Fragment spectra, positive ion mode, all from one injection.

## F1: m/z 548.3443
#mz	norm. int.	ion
548.3448	5.6	precursor
383.2642	12.7	C19H35N4O4+
355.2700	17.2	C18H35N4O3+
336.1931	5.4
270.1805	22.7	C13H24N3O3+
213.1597	21.7	C11H21N2O2+
185.1648	33.2	C10H21N2O+
171.1126	9.4	C8H15N2O2+
166.0861	10.7	C9H12NO2+
143.1179	20.6	C7H15N2O+
120.0810	17.0	C8H10N+
86.0964	100.0	C5H12N+
72.0808	36.9	C4H10N+
Which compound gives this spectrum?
Ion C28H46N5O6+, likely [M+H]+ of C28H45N5O6; structure open. (p = 1.00). It comes off at 4.8 min.

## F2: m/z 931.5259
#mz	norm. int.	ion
669.3283	4.9
486.2695	5.3
373.1861	9.6
272.1750	4.3	C16H22N3O+
187.0867	5.6	C11H11N2O+
159.1113	13.2
159.0917	100.0	C10H11N2+
144.0809	4.3	C10H10N+
132.0809	15.6	C9H10N+
130.0650	5.4	C9H8N+
86.0965	28.0	C5H12N+
72.0808	6.2	C4H10N+
70.0652	11.3	C4H8N+
Identity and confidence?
Ion C44H71N10O12+, likely [M+H]+ of C44H70N10O12; structure open. (p = 0.97). It comes off at 4.9 min.

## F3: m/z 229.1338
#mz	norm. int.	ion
229.1337	100.0	precursor
214.1101	28.3	C13H14N2O+•
159.0918	15.2	C10H11N2+
148.0462	2.8
91.0540	3.6	C7H7+
81.0448	8.2	C4H5N2+
Identity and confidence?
Ion C14H17N2O+, likely [M+H]+ of C14H16N2O; structure open. (p = 0.97). It comes off at 5.6 min.
Possible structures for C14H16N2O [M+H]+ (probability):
- 0.19 Aureusimine B, CC(C)c1ncc(Cc2ccccc2)[nH]c1=O
- 0.81 not listed

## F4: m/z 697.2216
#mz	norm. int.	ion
640.7441	5.7
521.1887	60.3
503.1782	36.6
449.1909	10.5
449.1318	100.0	C22H20F3N2O5+
420.0903	9.7
387.0956	7.0	C20H14F3N2O3+
359.0655	7.9
229.0770	10.4
223.0875	20.5
197.0409	38.7
163.0662	10.2	C9H8FN2+
131.0491	56.7	C9H7O+
103.0542	36.2	C8H7+
95.0351	6.1
85.0284	13.0	C4H5O2+
75.0795	4.5	C4H11O+
Identity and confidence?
Ion C32H36F3N2O12+, likely [M+H]+ of C32H35F3N2O12; structure open. Class: Indoles and derivatives. (p = 0.93). It comes off at 6.1 min.
Possible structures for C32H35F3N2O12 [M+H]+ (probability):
- 0.07 CC(C)(CO)c1cc2cc(NC(=O)C3(c4ccc5c(c4)OC(F)(F)O5)CC3)c(F)cc2n1CC(O)COC1OC(C(=O)O)C(O)C(O)C1O (in silico)
- 0.07 CC(C)(COC1OC(C(=O)O)C(O)C(O)C1O)c1cc2cc(NC(=O)C3(c4ccc5c(c4)OC(F)(F)O5)CC3)c(F)cc2n1CC(O)CO (in silico)
- 0.86 not listed

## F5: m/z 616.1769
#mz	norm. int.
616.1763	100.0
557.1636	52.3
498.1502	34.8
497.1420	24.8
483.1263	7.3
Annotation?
Unassigned. It comes off at 6.1 min.

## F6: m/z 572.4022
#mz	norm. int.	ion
572.4054	35.2	precursor
483.3525	7.1	C25H47N4O5+
477.1573	5.8
465.3465	7.3
411.8525	6.1
305.1802	8.6
281.2781	7.6
213.8056	4.7
129.1022	91.5	C6H13N2O+
85.8971	4.5
84.0808	100.0	C5H10N+
62.9518	4.6
What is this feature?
Ion C28H54N5O7+, likely [M+H]+ of C28H53N5O7; structure open. (p = 0.97). It comes off at 6.1 min.

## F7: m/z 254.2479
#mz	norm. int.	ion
254.2476	100.0	precursor
236.2377	6.1	C16H30N+
224.2370	10.3	C15H30N+
182.0360	3.4
122.8556	3.6
95.0852	5.4	C7H11+
87.0438	5.4
81.0695	4.4	C6H9+
79.0542	3.8	C6H7+
71.0855	3.5	C5H11+
69.0700	9.9	C5H9+
67.0543	6.6	C5H7+
57.0701	7.2	C4H9+
56.0497	11.0	C3H6N+
55.0544	9.1	C4H7+
54.0519	2.9
What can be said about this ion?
Composition C16H32NO+; not identified further. (p = 1.00). It comes off at 6.2 min.

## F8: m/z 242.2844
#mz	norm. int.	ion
242.2840	100.0	precursor
99.0975	1.3
85.1012	8.0	C6H13+
71.0856	15.6	C5H11+
57.0701	26.5	C4H9+
What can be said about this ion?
Composition C16H36N+; not identified further. Class: Organonitrogen compounds. (p = 1.00). It comes off at 6.4 min.

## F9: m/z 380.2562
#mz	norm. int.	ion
343.1520	6.4
264.2682	100.0
141.9162	6.9
96.0808	6.5	C6H10N+
93.0700	14.0	C7H9+
82.0651	28.7	C5H8N+
79.8831	6.2
79.0542	6.9	C6H7+
54.9888	5.7
Which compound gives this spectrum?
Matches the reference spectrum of SPBP 18:1;O2: C18H38NO5P, ion [M+H]+. It comes off at 6.9 min.

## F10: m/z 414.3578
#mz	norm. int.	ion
414.3547	41.7	precursor
189.8115	6.5
119.0856	8.1	C9H11+
85.0284	100.0	C4H5O2+
60.0811	11.5	C3H10N+
Annotation?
Composition C24H48NO4+; not identified further. (p = 1.00). It comes off at 7.2 min.

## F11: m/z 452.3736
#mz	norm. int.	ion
452.3734	46.0	precursor
184.0193	4.7
95.0853	5.2	C7H11+
85.0284	100.0	C4H5O2+
69.0700	7.6	C5H9+
60.0811	13.1	C3H10N+
55.0545	8.3	C4H7+
What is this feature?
Composition C27H50NO4+; not identified further. (p = 1.00). It comes off at 7.3 min.

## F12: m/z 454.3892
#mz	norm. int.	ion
454.3892	52.7	precursor
85.0284	100.0	C4H5O2+
60.0810	11.0	C3H10N+
Annotation?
Composition C27H52NO4+; not identified further. (p = 1.00). It comes off at 7.5 min.

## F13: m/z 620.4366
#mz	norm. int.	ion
620.4294	19.9
603.4118	37.9	C32H59O10+
491.2837	12.7	C24H43O10+
360.0020	4.4
321.2433	11.7	C20H33O3+
295.2304	4.3
277.2164	31.7	C18H29O2+
233.1909	24.7	C16H25O+
221.1382	10.3	C10H21O5+
190.1566	4.4
177.1124	22.5	C8H17O4+
165.0918	10.2	C10H13O2+
147.0804	11.1	C10H11O+
133.0859	52.3	C6H13O3+
131.0702	8.5	C6H11O3+
121.0648	36.5	C8H9O+
93.0699	8.4	C7H9+
91.0548	4.3	C7H7+
89.0597	100.0	C4H9O2+
87.0440	13.0	C4H7O2+
79.0537	4.0	C6H7+
57.0701	90.2	C4H9+
Best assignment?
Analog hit: Nonoxynol-9 | CCCCCCCCCc1ccc(OCCOCCOCCOCCOCCOCCOCCOCCOCCO)cc1 | [M+NH4]+ | delta -14.0157 | -CH2. Formula C32H58O10, [M+NH4]+. Likely change: one CH2 fewer (demethylated form or lower homolog). The formula is firmer than the structure. It comes off at 7.6 min.

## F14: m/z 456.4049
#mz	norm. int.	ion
456.4045	62.7	precursor
85.0284	100.0	C4H5O2+
60.0809	11.5	C3H10N+
57.0337	4.2	C3H5O+
Which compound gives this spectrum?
Composition C27H54NO4+; not identified further. (p = 1.00). It comes off at 7.8 min.

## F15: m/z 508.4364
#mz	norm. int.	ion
508.4388	21.5	precursor
367.2836	100.0	C22H39O4+
253.8802	4.7
243.7937	4.9
210.0107	4.3
184.0733	12.3	C9H12O4+•
149.1327	4.5	C11H17+
138.0244	4.5
135.1166	6.5	C10H15+
124.9997	15.0
121.1011	5.2	C9H13+
109.1015	6.2	C8H13+
104.1070	76.5	C5H14NO+
97.1011	9.9	C7H13+
95.0854	12.4	C7H11+
93.0697	7.4	C7H9+
86.0966	22.9	C5H12N+
85.0284	28.0	C4H5O2+
83.0855	16.5	C6H11+
81.0698	13.8	C6H9+
79.0542	4.0	C6H7+
69.0700	28.3	C5H9+
67.0543	14.1	C5H7+
60.0809	11.5	C3H10N+
57.0701	15.1	C4H9+
57.0338	5.5	C3H5O+
55.0545	16.9	C4H7+
Which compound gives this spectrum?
Ion formula probably C31H58NO4+. (p = 0.87). It comes off at 7.9 min.

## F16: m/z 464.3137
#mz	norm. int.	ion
464.3128	100.0	precursor
446.3035	52.1
390.2764	8.8	C20H41NO4P+
310.3103	60.1	C20H40NO+
292.2997	82.7	C20H38N+
267.2138	6.1
214.1343	5.1
155.0099	12.9	C3H8O5P+
98.9839	14.9	H4O4P+
97.9495	4.6
95.0853	12.1	C7H11+
93.0696	5.2	C7H9+
84.0808	23.3	C5H10N+
82.0650	10.2	C5H8N+
81.0697	9.7	C6H9+
70.0651	12.8	C4H8N+
69.0698	14.9
67.0543	16.7
62.0602	6.6
58.0654	5.2
57.0702	5.8
56.0496	11.0
55.0545	16.4
What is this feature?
[M+H]+ of C23H46NO6P. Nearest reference: LPE O-18:2; the fit is partial. Double-bond position and branching are not determined. It comes off at 7.9 min.

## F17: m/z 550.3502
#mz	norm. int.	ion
550.3499	5.1	precursor
184.0734	100.0	C5H15NO4P+
124.9999	19.6	C2H6O4P+
104.1069	4.2	C5H14NO+
86.0964	27.0	C5H12N+
60.0810	5.8	C3H10N+
What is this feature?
Composition C27H53NO8P+; not identified further. Class: Glycerophospholipids. (p = 1.00). It comes off at 7.9 min.

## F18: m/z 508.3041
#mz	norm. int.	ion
367.2838	20.9	C22H39O4+
184.0734	16.9	C5H15NO4P+
125.0000	17.1	C2H6O4P+
104.1070	100.0	C5H14NO+
86.0964	27.9	C5H12N+
83.0855	4.1	C6H11+
69.0699	6.4	C5H9+
60.0810	11.2	C3H10N+
Identity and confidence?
Composition C24H47NO8P+; not identified further. (p = 0.98). It comes off at 7.9 min.

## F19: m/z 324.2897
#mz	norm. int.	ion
324.2876	6.3	precursor
306.2795	10.0	C20H36NO+
282.2796	6.6	C18H36NO+
264.2685	100.0	C18H34N+
252.2691	8.9	C17H34N+
121.1013	6.1	C9H13+
96.0809	5.5	C6H10N+
93.0697	4.4	C7H9+
82.0652	23.0	C5H8N+
81.0700	5.9	C6H9+
79.0540	5.7	C6H7+
69.0699	4.1	C5H9+
67.0543	5.9	C5H7+
62.0602	15.1	C2H8NO+
60.0446	6.3	C2H6NO+
56.0497	5.4	C3H6N+
Best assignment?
Composition C20H38NO2+; not identified further. (p = 1.00). It comes off at 8.0 min.

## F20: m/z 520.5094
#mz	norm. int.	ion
520.5084	11.3	precursor
422.4405	4.8
282.2785	7.7	C18H36NO+
264.2686	100.0	C18H34N+
252.2682	8.2	C17H34N+
250.9564	4.2
96.0807	4.6	C6H10N+
95.0856	4.1	C7H11+
93.0697	5.2	C7H9+
83.0852	4.3	C6H11+
82.0651	18.5	C5H8N+
79.0543	4.4	C6H7+
Identity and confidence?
Composition C34H66NO2+; not identified further. (p = 1.00). It comes off at 8.6 min.

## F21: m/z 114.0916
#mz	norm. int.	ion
114.0916	100.0	precursor
96.0811	4.4	C6H10N+
79.0542	11.8	C6H7+
60.9036	4.0
55.9842	3.8
55.0547	4.4	C4H7+
Identity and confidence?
Composition C6H12NO+; not identified further. (p = 1.00). It comes off at 8.8 min.
Possible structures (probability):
- 0.30 Leucine, CC(C)CC(N)C(=O)O as [M+H-H2O]+
- 0.06 Cyclohexanone oxime, ON=C1CCCCC1 as [M+H]+
- 0.64 not listed

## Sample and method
Source: Homo sapiens
Acquired on: Q Exactive
Treatment: before Trikafta
Clinical group: cystic fibrosis
Project: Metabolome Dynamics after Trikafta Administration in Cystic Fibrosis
